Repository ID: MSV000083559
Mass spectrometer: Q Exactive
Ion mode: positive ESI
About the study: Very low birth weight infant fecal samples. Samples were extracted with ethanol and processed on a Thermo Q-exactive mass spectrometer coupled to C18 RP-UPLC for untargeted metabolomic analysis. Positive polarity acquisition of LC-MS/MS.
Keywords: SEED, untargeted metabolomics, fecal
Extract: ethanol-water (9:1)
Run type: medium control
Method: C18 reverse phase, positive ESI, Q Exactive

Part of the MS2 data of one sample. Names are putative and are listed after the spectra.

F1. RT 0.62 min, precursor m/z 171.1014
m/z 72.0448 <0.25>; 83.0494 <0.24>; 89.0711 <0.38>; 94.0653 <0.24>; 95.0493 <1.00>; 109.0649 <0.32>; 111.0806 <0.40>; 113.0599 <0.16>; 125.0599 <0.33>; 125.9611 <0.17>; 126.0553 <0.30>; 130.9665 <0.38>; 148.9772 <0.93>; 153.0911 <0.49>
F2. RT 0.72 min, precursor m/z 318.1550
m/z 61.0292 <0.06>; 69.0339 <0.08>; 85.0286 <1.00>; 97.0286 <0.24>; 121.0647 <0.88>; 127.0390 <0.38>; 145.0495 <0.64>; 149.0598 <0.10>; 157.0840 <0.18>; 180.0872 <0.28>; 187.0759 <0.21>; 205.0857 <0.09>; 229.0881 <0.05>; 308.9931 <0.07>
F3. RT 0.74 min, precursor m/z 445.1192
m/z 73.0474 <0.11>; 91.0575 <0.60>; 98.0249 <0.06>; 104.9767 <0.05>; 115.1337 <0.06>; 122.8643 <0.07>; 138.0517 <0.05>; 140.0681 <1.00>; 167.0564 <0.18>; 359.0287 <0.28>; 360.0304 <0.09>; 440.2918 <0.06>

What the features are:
F1 (171.1014): Ion C9H15O3+, likely [M+H]+ of C9H14O3; structure open.
Fragment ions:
m/z 83.0494 C5H7O+ loss of C4H8O2
m/z 95.0493 C6H7O+ loss of C3H8O2
m/z 109.0649 C7H9O+ loss of C2H6O2
m/z 111.0806 C7H11O+ loss of C2H4O2
m/z 113.0599 C6H9O2+ loss of C3H6O
m/z 125.0599 C7H9O2+ loss of C2H6O
m/z 153.0911 C9H13O2+ loss of H2O
F2 (318.1550): Composition C14H24NO7+; not identified further. Class: Organooxygen compounds.
Fragment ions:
m/z 61.0292 C2H5O2+
m/z 69.0339 C4H5O+
m/z 85.0286 C4H5O2+
m/z 97.0286 C5H5O2+
m/z 121.0647 C8H9O+ loss of C6H15NO6
m/z 127.0390 C6H7O3+ loss of C8H17NO4
m/z 145.0495 C6H9O4+ loss of C8H15NO3
m/z 149.0598 C9H9O2+ loss of C5H15NO5
m/z 180.0872 C6H14NO5+ loss of C8H10O2
m/z 187.0759 C12H11O2+ loss of C2H13NO5
m/z 205.0857 C12H13O3+ loss of C2H11NO4
F3 (445.1192): No annotation.
